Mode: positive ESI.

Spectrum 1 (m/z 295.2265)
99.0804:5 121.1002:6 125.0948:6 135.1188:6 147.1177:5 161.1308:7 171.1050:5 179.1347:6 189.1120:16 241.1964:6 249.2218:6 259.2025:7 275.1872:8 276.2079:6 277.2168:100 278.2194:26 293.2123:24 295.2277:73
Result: The ion is C18H31O3+. Class: Fatty Acyls. Estimated probability 1.00. Eluted at 252 s.
Peak formulas, by exact mass: m/z 99.0804 C6H11O+; m/z 121.1002 C9H13+; m/z 125.0948 C8H13O+; m/z 147.1177 C11H15+; m/z 161.1308 C12H17+; m/z 241.1964 C18H25+; m/z 249.2218 C17H29O+; m/z 277.2168 C18H29O2+; m/z 295.2277 C18H31O3+ precursor

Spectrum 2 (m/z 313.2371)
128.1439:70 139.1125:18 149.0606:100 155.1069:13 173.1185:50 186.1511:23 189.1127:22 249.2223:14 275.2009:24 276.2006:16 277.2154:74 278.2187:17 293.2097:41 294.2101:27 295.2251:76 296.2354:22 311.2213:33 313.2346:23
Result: The ion is C18H33O4+. Estimated probability 0.91. Eluted at 253 s.
Peak formulas, by exact mass: m/z 139.1125 C9H15O+; m/z 149.0606 C9H9O2+; m/z 155.1069 C9H15O2+; m/z 173.1185 C9H17O3+; m/z 189.1127 C9H17O4+; m/z 249.2223 C17H29O+; m/z 277.2154 C18H29O2+; m/z 295.2251 C18H31O3+; m/z 313.2346 C18H33O4+ precursor

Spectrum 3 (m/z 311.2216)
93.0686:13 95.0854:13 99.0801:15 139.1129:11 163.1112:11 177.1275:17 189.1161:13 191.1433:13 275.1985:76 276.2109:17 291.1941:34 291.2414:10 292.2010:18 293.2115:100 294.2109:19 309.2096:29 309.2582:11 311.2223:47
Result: The ion is C18H31O4+. Estimated probability 0.99. Eluted at 255 s.
Peak formulas, by exact mass: m/z 93.0686 C7H9+; m/z 95.0854 C7H11+; m/z 99.0801 C6H11O+; m/z 139.1129 C9H15O+; m/z 163.1112 C11H15O+; m/z 177.1275 C12H17O+; m/z 191.1433 C13H19O+; m/z 275.1985 C18H27O2+; m/z 293.2115 C18H29O3+; m/z 311.2223 C18H31O4+ precursor

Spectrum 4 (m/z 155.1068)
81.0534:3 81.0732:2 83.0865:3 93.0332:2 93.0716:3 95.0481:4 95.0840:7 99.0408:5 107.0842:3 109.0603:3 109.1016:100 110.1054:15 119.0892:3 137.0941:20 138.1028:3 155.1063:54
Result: Likely formula C9H14O2 ([M+H]+, ion C9H15O2+). Estimated probability 0.97. Eluted at 258 s.
Peak formulas, by exact mass: m/z 95.0481 C6H7O+; m/z 95.0840 C7H11+; m/z 109.1016 C8H13+; m/z 155.1063 C9H15O2+ precursor
Possible structures for C9H14O2 [M+H]+ (probability): 2-nonen-4-olide, CCCCCC1C=CC(=O)O1: 43%; 2-butan-2-yl-2,3-dihydropyran-6-one, CCC(C)C1CC=CC(=O)O1: 5%; 2-butyl-3-methyl-2H-furan-5-one, CCCCC1OC(=O)C=C1C: 3%; not listed: 49%

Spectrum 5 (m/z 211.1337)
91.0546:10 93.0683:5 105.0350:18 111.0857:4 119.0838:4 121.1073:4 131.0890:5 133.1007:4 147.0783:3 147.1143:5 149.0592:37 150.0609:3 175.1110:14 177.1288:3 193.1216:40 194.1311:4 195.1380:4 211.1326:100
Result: The ion is C12H19O3+. Estimated probability 1.00. Eluted at 262 s.
Peak formulas, by exact mass: m/z 91.0546 C7H7+; m/z 93.0683 C7H9+; m/z 105.0350 C7H5O+; m/z 133.1007 C10H13+; m/z 149.0592 C9H9O2+; m/z 175.1110 C12H15O+; m/z 193.1216 C12H17O2+; m/z 211.1326 C12H19O3+ precursor

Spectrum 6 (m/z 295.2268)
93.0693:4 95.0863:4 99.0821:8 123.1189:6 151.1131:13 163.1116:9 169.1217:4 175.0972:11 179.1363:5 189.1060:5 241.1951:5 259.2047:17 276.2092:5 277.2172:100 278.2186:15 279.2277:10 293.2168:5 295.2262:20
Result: Likely formula C18H30O3 ([M+H]+, ion C18H31O3+). Estimated probability 0.90. Eluted at 284 s.
Peak formulas, by exact mass: m/z 93.0693 C7H9+; m/z 95.0863 C7H11+; m/z 99.0821 C6H11O+; m/z 151.1131 C10H15O+; m/z 163.1116 C11H15O+; m/z 241.1951 C18H25+; m/z 259.2047 C18H27O+; m/z 277.2172 C18H29O2+; m/z 295.2262 C18H31O3+ precursor

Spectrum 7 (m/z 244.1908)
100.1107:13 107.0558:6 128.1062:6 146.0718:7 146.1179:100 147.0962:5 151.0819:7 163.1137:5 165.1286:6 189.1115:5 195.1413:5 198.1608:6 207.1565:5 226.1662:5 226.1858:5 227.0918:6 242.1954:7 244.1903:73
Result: Likely formula C13H25NO3 ([M+H]+, ion C13H26NO3+). Estimated probability 0.91. Eluted at 284 s.
Peak formulas, by exact mass: m/z 100.1107 C6H14N+; m/z 128.1062 C7H14NO+; m/z 146.1179 C7H16NO2+; m/z 165.1286 C11H17O+; m/z 244.1903 C13H26NO3+ precursor

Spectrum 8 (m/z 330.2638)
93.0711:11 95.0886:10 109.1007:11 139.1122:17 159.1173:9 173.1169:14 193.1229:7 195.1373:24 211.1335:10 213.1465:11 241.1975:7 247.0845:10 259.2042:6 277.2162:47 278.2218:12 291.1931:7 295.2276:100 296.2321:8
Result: Likely formula C18H32O4 ([M+NH4]+, ion C18H36NO4+). Estimated probability 0.91. Eluted at 315 s.
Peak formulas, by exact mass: m/z 93.0711 C7H9+; m/z 109.1007 C8H13+; m/z 139.1122 C9H15O+; m/z 159.1173 C12H15+; m/z 173.1169 C9H17O3+; m/z 213.1465 C12H21O3+; m/z 241.1975 C18H25+; m/z 259.2042 C18H27O+; m/z 277.2162 C18H29O2+; m/z 295.2276 C18H31O3+

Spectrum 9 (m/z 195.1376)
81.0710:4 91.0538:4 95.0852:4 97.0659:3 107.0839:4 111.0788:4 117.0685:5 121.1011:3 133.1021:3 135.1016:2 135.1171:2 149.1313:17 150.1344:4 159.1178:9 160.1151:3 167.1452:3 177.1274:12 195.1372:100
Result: The ion is C12H19O2+. Estimated probability 0.99. Eluted at 319 s.
Peak formulas, by exact mass: m/z 81.0710 C6H9+; m/z 91.0538 C7H7+; m/z 95.0852 C7H11+; m/z 97.0659 C6H9O+; m/z 107.0839 C8H11+; m/z 111.0788 C7H11O+; m/z 117.0685 C9H9+; m/z 121.1011 C9H13+; m/z 133.1021 C10H13+; m/z 135.1171 C10H15+; m/z 149.1313 C11H17+; m/z 159.1178 C12H15+; m/z 177.1274 C12H17O+; m/z 195.1372 C12H19O2+ precursor

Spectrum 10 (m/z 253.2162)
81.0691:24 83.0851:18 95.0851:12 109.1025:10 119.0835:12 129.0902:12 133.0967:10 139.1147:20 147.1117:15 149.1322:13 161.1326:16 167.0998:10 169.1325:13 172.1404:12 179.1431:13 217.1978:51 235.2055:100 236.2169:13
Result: The ion is C16H29O2+. Estimated probability 0.96. Eluted at 324 s.
Peak formulas, by exact mass: m/z 81.0691 C6H9+; m/z 83.0851 C6H11+; m/z 95.0851 C7H11+; m/z 109.1025 C8H13+; m/z 129.0902 C7H13O2+; m/z 149.1322 C11H17+; m/z 179.1431 C12H19O+; m/z 235.2055 C16H27O+

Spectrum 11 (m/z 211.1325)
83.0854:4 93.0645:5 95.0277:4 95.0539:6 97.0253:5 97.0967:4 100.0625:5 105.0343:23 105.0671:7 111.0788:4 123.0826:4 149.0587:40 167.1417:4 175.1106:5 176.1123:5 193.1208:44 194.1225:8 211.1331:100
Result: The ion is C12H19O3+. Estimated probability 0.92. Eluted at 327 s.
Peak formulas, by exact mass: m/z 83.0854 C6H11+; m/z 105.0343 C7H5O+; m/z 111.0788 C7H11O+; m/z 149.0587 C9H9O2+; m/z 167.1417 C11H19O+; m/z 175.1106 C12H15O+; m/z 193.1208 C12H17O2+; m/z 211.1331 C12H19O3+ precursor

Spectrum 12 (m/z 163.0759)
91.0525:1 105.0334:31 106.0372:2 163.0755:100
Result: The ion is C10H11O2+. Estimated probability 1.00. Eluted at 356 s.
Peak formulas, by exact mass: m/z 105.0334 C7H5O+; m/z 163.0755 C10H11O2+ precursor
Possible structures (probability): Allyl benzoate, C=CCOC(=O)c1ccccc1 as [M+H]+: 38%; Benzoylacetone, CC(=O)CC(=O)c1ccccc1 as [M+H]+: 11%; 3-hydroxypropyl benzoate, O=C(OCCCO)c1ccccc1 as [M+H-H2O]+: 6%; not listed: 45%

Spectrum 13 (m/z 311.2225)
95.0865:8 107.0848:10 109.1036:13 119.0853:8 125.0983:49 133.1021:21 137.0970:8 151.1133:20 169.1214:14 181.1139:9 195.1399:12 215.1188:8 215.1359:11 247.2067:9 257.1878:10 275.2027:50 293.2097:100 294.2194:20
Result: The ion is C18H31O4+. Estimated probability 0.96. Eluted at 357 s.
Peak formulas, by exact mass: m/z 95.0865 C7H11+; m/z 107.0848 C8H11+; m/z 119.0853 C9H11+; m/z 133.1021 C10H13+; m/z 137.0970 C9H13O+; m/z 151.1133 C10H15O+; m/z 169.1214 C10H17O2+; m/z 195.1399 C12H19O2+; m/z 247.2067 C17H27O+; m/z 257.1878 C18H25O+; m/z 275.2027 C18H27O2+; m/z 293.2097 C18H29O3+

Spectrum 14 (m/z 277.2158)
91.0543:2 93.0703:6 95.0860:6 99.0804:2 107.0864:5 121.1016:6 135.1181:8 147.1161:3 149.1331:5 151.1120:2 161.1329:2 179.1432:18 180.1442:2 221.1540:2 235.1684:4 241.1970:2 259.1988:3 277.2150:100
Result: The ion is C18H29O2+. Estimated probability 1.00. Eluted at 365 s.
Peak formulas, by exact mass: m/z 91.0543 C7H7+; m/z 93.0703 C7H9+; m/z 95.0860 C7H11+; m/z 99.0804 C6H11O+; m/z 107.0864 C8H11+; m/z 121.1016 C9H13+; m/z 135.1181 C10H15+; m/z 147.1161 C11H15+; m/z 149.1331 C11H17+; m/z 151.1120 C10H15O+; m/z 161.1329 C12H17+; m/z 179.1432 C12H19O+; m/z 221.1540 C14H21O2+; m/z 235.1684 C15H23O2+; m/z 241.1970 C18H25+; m/z 277.2150 C18H29O2+ precursor

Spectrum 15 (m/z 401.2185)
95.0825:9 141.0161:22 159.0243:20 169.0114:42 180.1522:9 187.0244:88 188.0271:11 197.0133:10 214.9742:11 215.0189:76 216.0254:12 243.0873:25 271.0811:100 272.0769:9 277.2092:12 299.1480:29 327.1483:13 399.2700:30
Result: Likely formula C20H32O8 ([M+H]+, ion C20H33O8+). Class: Carboxylic acids and derivatives. Estimated probability 0.94. Eluted at 378 s.
Peak formulas, by exact mass: m/z 169.0114 C7H5O5+; m/z 187.0244 C7H7O6+; m/z 215.0189 C8H7O7+; m/z 243.0873 C11H15O6+; m/z 271.0811 C12H15O7+; m/z 299.1480 C15H23O6+

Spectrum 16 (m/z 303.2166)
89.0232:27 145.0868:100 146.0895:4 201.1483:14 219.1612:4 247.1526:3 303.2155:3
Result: Likely formula C16H30O5 ([M+H]+, ion C16H31O5+). Class: Fatty Acyls. Estimated probability 0.99. Eluted at 403 s.
Peak formulas, by exact mass: m/z 89.0232 C3H5O3+; m/z 145.0868 C7H13O3+; m/z 201.1483 C11H21O3+; m/z 219.1612 C11H23O4+; m/z 303.2155 C16H31O5+ precursor
Possible structures for C16H30O5 [M+H]+ (probability): dibutyl 2-butoxybutanedioate, CCCCOC(=O)CC(OCCCC)C(=O)OCCCC: 50%; bis(2-methylpropyl) 2-(2-methylpropoxy)butanedioate, CC(C)COC(=O)CC(OCC(C)C)C(=O)OCC(C)C: 15%; not listed: 35%

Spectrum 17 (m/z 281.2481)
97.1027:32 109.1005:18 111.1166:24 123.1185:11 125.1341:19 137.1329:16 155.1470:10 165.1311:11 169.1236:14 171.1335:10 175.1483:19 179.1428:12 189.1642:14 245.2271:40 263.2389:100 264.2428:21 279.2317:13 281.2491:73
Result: The ion is C18H33O2+. Class: Fatty Acyls. Estimated probability 1.00. Eluted at 406 s.
Peak formulas, by exact mass: m/z 97.1027 C7H13+; m/z 109.1005 C8H13+; m/z 111.1166 C8H15+; m/z 123.1185 C9H15+; m/z 125.1341 C9H17+; m/z 137.1329 C10H17+; m/z 169.1236 C10H17O2+; m/z 179.1428 C12H19O+; m/z 245.2271 C18H29+; m/z 263.2389 C18H31O+; m/z 281.2491 C18H33O2+ precursor

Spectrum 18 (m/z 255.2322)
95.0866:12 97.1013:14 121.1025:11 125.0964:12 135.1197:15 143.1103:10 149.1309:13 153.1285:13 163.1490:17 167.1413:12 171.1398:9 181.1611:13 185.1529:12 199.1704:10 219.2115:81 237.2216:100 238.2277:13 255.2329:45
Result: The ion is C16H31O2+. Estimated probability 1.00. Eluted at 429 s.
Peak formulas, by exact mass: m/z 95.0866 C7H11+; m/z 97.1013 C7H13+; m/z 121.1025 C9H13+; m/z 125.0964 C8H13O+; m/z 153.1285 C10H17O+; m/z 167.1413 C11H19O+; m/z 171.1398 C10H19O2+; m/z 185.1529 C11H21O2+; m/z 199.1704 C12H23O2+; m/z 219.2115 C16H27+; m/z 237.2216 C16H29O+; m/z 255.2329 C16H31O2+ precursor

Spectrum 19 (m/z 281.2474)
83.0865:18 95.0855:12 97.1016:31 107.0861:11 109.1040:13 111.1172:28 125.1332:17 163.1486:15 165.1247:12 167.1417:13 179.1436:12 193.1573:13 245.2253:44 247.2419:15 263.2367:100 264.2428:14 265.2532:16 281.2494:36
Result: Likely formula C18H32O2 ([M+H]+, ion C18H33O2+). Class: Fatty Acyls. Estimated probability 0.82. Eluted at 439 s.
Peak formulas, by exact mass: m/z 83.0865 C6H11+; m/z 95.0855 C7H11+; m/z 97.1016 C7H13+; m/z 107.0861 C8H11+; m/z 111.1172 C8H15+; m/z 125.1332 C9H17+; m/z 163.1486 C12H19+; m/z 167.1417 C11H19O+; m/z 179.1436 C12H19O+; m/z 193.1573 C13H21O+; m/z 245.2253 C18H29+; m/z 263.2367 C18H31O+; m/z 281.2494 C18H33O2+ precursor

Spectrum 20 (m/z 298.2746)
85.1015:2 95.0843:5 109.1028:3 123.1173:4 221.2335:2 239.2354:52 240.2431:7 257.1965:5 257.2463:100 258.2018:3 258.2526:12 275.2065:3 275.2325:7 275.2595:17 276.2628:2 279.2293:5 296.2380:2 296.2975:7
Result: The ion is C18H36NO2+. Estimated probability 0.95. Eluted at 456 s.
Peak formulas, by exact mass: m/z 95.0843 C7H11+; m/z 239.2354 C16H31O+; m/z 257.2463 C16H33O2+

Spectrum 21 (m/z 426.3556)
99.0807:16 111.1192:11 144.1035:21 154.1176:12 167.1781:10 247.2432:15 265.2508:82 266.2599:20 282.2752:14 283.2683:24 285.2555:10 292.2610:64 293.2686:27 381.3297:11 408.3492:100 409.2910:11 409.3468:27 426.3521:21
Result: The ion is C25H48NO4+. Estimated probability 0.99. Eluted at 457 s.
Peak formulas, by exact mass: m/z 99.0807 C6H11O+; m/z 144.1035 C7H14NO2+; m/z 167.1781 C12H23+; m/z 247.2432 C18H31+; m/z 265.2508 C18H33O+; m/z 292.2610 C19H34NO+; m/z 408.3492 C25H46NO3+

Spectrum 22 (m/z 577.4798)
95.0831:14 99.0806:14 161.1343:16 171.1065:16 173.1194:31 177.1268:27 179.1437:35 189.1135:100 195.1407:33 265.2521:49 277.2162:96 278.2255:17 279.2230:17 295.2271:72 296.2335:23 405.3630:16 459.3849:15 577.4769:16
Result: The ion is C36H65O5+. Estimated probability 0.98. Eluted at 464 s.
Peak formulas, by exact mass: m/z 99.0806 C6H11O+; m/z 161.1343 C12H17+; m/z 177.1268 C12H17O+; m/z 179.1437 C12H19O+; m/z 189.1135 C9H17O4+; m/z 265.2521 C18H33O+; m/z 277.2162 C18H29O2+; m/z 295.2271 C18H31O3+; m/z 459.3849 C30H51O3+; m/z 577.4769 C36H65O5+ precursor

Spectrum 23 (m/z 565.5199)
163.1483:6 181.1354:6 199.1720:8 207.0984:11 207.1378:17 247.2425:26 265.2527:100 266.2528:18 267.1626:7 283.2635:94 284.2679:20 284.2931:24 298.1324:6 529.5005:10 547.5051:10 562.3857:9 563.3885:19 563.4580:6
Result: The ion is C36H69O4+. Estimated probability 1.00. Eluted at 466 s.
Peak formulas, by exact mass: m/z 163.1483 C12H19+; m/z 207.1378 C13H19O2+; m/z 247.2425 C18H31+; m/z 265.2527 C18H33O+; m/z 283.2635 C18H35O2+; m/z 529.5005 C36H65O2+; m/z 547.5051 C36H67O3+

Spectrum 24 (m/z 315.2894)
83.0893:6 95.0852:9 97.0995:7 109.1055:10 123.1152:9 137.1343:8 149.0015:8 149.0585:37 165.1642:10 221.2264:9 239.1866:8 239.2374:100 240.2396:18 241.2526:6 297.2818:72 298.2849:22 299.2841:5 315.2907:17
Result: Likely formula C19H38O3 ([M+H]+, ion C19H39O3+). Class: Fatty Acyls. Estimated probability 0.96. Eluted at 472 s.
Peak formulas, by exact mass: m/z 95.0852 C7H11+; m/z 97.0995 C7H13+; m/z 123.1152 C9H15+; m/z 137.1343 C10H17+; m/z 165.1642 C12H21+; m/z 221.2264 C16H29+; m/z 239.2374 C16H31O+; m/z 241.2526 C16H33O+; m/z 297.2818 C19H37O2+; m/z 315.2907 C19H39O3+ precursor
Possible structures for C19H38O3 [M+H]+ (probability): 3-hydroxypropyl hexadecanoate, CCCCCCCCCCCCCCCC(=O)OCCCO: 18%; 2-hydroxypropyl hexadecanoate, CCCCCCCCCCCCCCCC(=O)OCC(C)O: 5%; not listed: 77%

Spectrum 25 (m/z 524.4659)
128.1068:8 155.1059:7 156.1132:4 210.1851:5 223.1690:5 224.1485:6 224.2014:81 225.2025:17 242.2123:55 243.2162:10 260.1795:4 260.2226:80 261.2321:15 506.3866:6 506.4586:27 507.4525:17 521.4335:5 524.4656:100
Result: The ion is C32H62NO4+. Estimated probability 1.00. Eluted at 526 s.
Peak formulas, by exact mass: m/z 128.1068 C7H14NO+; m/z 155.1059 C9H15O2+; m/z 210.1851 C13H24NO+; m/z 223.1690 C14H23O2+; m/z 224.2014 C14H26NO+; m/z 242.2123 C14H28NO2+; m/z 260.2226 C14H30NO3+; m/z 506.4586 C32H60NO3+; m/z 524.4656 C32H62NO4+ precursor

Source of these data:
Organism or sample type: Homo sapiens
Instrument: maXis
Clinical group: deceased
Treatment: decomposition of donor body outdoors
Method: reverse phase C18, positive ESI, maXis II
Extract: 80% methanol
Material: skin swab
Study: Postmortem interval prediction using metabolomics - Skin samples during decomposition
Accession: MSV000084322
